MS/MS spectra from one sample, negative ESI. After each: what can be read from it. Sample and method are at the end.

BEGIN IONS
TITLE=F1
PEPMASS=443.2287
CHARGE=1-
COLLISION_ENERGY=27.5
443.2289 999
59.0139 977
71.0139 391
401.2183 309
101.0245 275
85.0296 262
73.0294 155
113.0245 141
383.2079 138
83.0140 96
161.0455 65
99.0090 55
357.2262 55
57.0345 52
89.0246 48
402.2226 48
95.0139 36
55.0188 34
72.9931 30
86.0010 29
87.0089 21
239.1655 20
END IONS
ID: Composition C22H35O9-; not identified further. (p = 1.00).
Peak assignments: 57.0345 = C3H5O- | 59.0139 = C2H3O2- | 71.0139 = C3H3O2- | 73.0294 = C3H5O2- | 83.0140 = C4H3O2- | 85.0296 = C4H5O2- | 89.0246 = C3H5O3- | 99.0090 = C4H3O3- | 101.0245 = C4H5O3- | 113.0245 = C5H5O3- | 161.0455 = C6H9O5- | 383.2079 = C20H31O7- loss of C2H4O2 | 401.2183 = C20H33O8- loss of C2H2O | 443.2289 = C22H35O9- precursor

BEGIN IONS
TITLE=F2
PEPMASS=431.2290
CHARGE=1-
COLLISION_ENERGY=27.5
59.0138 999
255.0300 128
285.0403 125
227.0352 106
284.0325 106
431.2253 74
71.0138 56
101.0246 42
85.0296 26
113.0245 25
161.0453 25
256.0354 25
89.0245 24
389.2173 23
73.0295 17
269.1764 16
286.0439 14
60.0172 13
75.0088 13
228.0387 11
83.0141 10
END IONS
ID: C21H35O9-; most likely C21H36O9 as [M-H]-. No structure assigned. (p = 0.94).
Peak assignments: 59.0138 = C2H3O2- | 71.0138 = C3H3O2- | 101.0246 = C4H5O3- | 227.0352 = C13H7O4- | 431.2253 = C21H35O9- precursor

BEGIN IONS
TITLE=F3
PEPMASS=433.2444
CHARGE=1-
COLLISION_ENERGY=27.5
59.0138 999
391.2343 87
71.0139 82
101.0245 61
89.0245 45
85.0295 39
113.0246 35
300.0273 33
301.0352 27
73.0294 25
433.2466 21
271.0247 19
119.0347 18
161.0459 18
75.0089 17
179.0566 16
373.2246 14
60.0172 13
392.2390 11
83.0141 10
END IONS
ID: Composition C21H37O9-; not identified further. (p = 0.99).
Peak assignments: 59.0138 = C2H3O2- | 71.0139 = C3H3O2- | 89.0245 = C3H5O3- | 101.0245 = C4H5O3- | 391.2343 = C19H35O8- loss of C2H2O | 433.2466 = C21H37O9- precursor

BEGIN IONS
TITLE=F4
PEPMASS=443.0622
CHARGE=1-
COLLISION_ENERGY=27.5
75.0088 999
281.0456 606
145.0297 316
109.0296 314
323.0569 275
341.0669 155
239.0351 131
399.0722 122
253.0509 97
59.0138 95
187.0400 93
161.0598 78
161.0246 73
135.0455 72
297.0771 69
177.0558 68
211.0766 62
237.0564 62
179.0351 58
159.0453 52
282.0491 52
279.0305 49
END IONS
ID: Tentative composition C21H15O11-. (p = 0.85).
Peak assignments: 59.0138 = C2H3O2- | 75.0088 = C2H3O3- | 109.0296 = C6H5O2- | 135.0455 = C8H7O2- | 145.0297 = C9H5O2- | 159.0453 = C10H7O2- | 161.0246 = C9H5O3- | 177.0558 = C10H9O3- | 179.0351 = C9H7O4- | 187.0400 = C11H7O3- | 211.0766 = C14H11O2- | 237.0564 = C15H9O3- | 253.0509 = C15H9O4- | 281.0456 = C16H9O5- | 297.0771 = C17H13O5- | 323.0569 = C18H11O6- | 341.0669 = C18H13O7-

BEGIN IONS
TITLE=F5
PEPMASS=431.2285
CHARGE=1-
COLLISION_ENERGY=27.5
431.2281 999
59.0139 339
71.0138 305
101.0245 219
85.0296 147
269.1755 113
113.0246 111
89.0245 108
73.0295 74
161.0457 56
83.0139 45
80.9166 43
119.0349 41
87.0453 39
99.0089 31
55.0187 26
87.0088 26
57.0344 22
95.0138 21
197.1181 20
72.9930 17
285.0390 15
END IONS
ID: C21H35O9-; most likely C21H36O9 as [M-H]-. No structure assigned. (p = 0.97).
Peak assignments: 55.0187 = C3H3O- | 57.0344 = C3H5O- | 59.0139 = C2H3O2- | 71.0138 = C3H3O2- | 72.9930 = C2HO3- | 73.0295 = C3H5O2- | 83.0139 = C4H3O2- | 85.0296 = C4H5O2- | 87.0088 = C3H3O3- | 87.0453 = C4H7O2- | 89.0245 = C3H5O3- | 95.0138 = C5H3O2- | 99.0089 = C4H3O3- | 101.0245 = C4H5O3- | 113.0246 = C5H5O3- | 119.0349 = C4H7O4- | 161.0457 = C6H9O5- | 197.1181 = C11H17O3- | 431.2281 = C21H35O9- precursor

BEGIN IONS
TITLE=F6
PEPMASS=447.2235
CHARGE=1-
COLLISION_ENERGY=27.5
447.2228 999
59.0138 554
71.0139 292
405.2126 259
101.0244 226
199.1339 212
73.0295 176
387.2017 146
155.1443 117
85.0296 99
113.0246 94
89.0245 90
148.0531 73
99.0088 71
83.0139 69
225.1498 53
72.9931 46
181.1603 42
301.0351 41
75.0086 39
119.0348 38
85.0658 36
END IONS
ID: Composition C21H35O10-; not identified further. (p = 1.00).
Peak assignments: 59.0138 = C2H3O2- | 71.0139 = C3H3O2- | 72.9931 = C2HO3- | 73.0295 = C3H5O2- | 75.0086 = C2H3O3- | 83.0139 = C4H3O2- | 85.0296 = C4H5O2- | 85.0658 = C5H9O- | 89.0245 = C3H5O3- | 99.0088 = C4H3O3- | 101.0244 = C4H5O3- | 113.0246 = C5H5O3- | 119.0348 = C4H7O4- | 148.0531 = C9H8O2-• | 155.1443 = C10H19O- | 181.1603 = C12H21O- | 199.1339 = C11H19O3- | 225.1498 = C13H21O3- | 447.2228 = C21H35O10- precursor

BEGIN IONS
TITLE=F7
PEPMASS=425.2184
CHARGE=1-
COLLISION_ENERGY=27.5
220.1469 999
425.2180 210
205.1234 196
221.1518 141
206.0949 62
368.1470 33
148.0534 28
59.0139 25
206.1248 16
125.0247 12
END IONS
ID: C22H33O8-; most likely C22H34O8 as [M-H]-. No structure assigned. Class: Organooxygen compounds. (p = 0.92).
Peak assignments: 205.1234 = C13H17O2- | 220.1469 = C14H20O2-• | 425.2180 = C22H33O8- precursor

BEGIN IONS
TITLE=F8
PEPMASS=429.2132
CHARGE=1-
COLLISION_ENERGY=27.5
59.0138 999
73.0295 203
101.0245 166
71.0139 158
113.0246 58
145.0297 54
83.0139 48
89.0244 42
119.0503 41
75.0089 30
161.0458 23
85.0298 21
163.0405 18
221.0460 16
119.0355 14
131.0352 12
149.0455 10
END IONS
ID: C21H33O9-; most likely C21H34O9 as [M-H]-. No structure assigned. (p = 0.72).
Peak assignments: 59.0138 = C2H3O2- | 71.0139 = C3H3O2- | 73.0295 = C3H5O2- | 83.0139 = C4H3O2- | 89.0244 = C3H5O3- | 101.0245 = C4H5O3- | 113.0246 = C5H5O3- | 119.0503 = C8H7O- | 145.0297 = C9H5O2-

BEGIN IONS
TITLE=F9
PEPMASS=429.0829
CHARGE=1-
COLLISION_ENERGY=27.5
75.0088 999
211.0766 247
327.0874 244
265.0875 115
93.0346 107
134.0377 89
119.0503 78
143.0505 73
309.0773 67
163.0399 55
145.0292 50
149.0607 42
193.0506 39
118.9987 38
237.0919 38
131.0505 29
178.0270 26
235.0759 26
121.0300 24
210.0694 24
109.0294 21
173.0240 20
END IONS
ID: C21H17O10-; most likely C21H18O10 as [M-H]-. No structure assigned. (p = 0.98).
Peak assignments: 75.0088 = C2H3O3- | 93.0346 = C6H5O- | 119.0503 = C8H7O- | 143.0505 = C10H7O- | 145.0292 = C9H5O2- | 149.0607 = C9H9O2- | 163.0399 = C9H7O3- | 211.0766 = C14H11O2- | 265.0875 = C17H13O3- | 309.0773 = C18H13O5-
Chance of each structure for C21H18O10 [M-H]-: O=C(O)C(OC(=O)C1C(c2ccc(O)cc2)C(C(=O)O)C1c1ccc(O)cc1)C(=O)O (in silico) 0.15 | not listed 0.85

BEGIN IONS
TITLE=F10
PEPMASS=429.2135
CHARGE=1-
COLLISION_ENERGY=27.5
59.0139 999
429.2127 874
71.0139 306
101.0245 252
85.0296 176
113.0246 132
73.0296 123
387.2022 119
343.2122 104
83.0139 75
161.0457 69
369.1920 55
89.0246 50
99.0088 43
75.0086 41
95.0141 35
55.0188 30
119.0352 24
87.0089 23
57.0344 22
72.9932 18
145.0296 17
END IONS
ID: C21H33O9-; most likely C21H34O9 as [M-H]-. No structure assigned. (p = 0.98).
Peak assignments: 59.0139 = C2H3O2- | 71.0139 = C3H3O2- | 73.0296 = C3H5O2- | 75.0086 = C2H3O3- | 83.0139 = C4H3O2- | 85.0296 = C4H5O2- | 89.0246 = C3H5O3- | 99.0088 = C4H3O3- | 101.0245 = C4H5O3- | 113.0246 = C5H5O3- | 161.0457 = C6H9O5- | 369.1920 = C19H29O7- loss of C2H4O2 | 429.2127 = C21H33O9- precursor

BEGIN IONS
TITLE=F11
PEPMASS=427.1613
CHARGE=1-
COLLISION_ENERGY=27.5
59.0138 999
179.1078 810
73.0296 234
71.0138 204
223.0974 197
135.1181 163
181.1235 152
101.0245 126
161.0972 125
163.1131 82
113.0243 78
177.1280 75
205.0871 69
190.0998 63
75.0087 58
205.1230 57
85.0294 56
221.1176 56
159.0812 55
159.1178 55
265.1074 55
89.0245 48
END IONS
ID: C20H27O10-; most likely C20H28O10 as [M-H]-. No structure assigned. (p = 0.95).
Peak assignments: 59.0138 = C2H3O2- | 71.0138 = C3H3O2- | 73.0296 = C3H5O2- | 75.0087 = C2H3O3- | 85.0294 = C4H5O2- | 89.0245 = C3H5O3- | 101.0245 = C4H5O3- | 113.0243 = C5H5O3- | 135.1181 = C10H15- | 159.0812 = C11H11O- | 159.1178 = C12H15- | 161.0972 = C11H13O- | 163.1131 = C11H15O- | 179.1078 = C11H15O2- | 181.1235 = C11H17O2- | 205.0871 = C12H13O3- | 223.0974 = C12H15O4-

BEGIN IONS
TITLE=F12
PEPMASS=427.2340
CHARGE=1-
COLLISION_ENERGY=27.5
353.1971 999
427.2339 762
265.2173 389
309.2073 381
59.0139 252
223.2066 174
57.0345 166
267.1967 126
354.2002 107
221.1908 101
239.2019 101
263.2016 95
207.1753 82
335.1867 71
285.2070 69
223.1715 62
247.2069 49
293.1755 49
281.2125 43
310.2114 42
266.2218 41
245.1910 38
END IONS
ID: Composition C22H35O8-; not identified further. (p = 0.98).
Peak assignments: 57.0345 = C3H5O- | 59.0139 = C2H3O2- | 207.1753 = C14H23O- | 223.1715 = C14H23O2- | 223.2066 = C15H27O- | 239.2019 = C15H27O2- | 247.2069 = C17H27O- | 263.2016 = C17H27O2- | 265.2173 = C17H29O2- | 267.1967 = C16H27O3- | 281.2125 = C17H29O3- | 309.2073 = C18H29O4- | 335.1867 = C19H27O5- loss of C3H8O3 | 353.1971 = C19H29O6- loss of C3H6O2 | 427.2339 = C22H35O8- precursor

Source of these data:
Species named by the depositors: Nephrolepis auriculata
Instrument: Q Exactive
Project: Reference metabolome of Nephrolepis auriculata, several tissues, redundant spectra removed
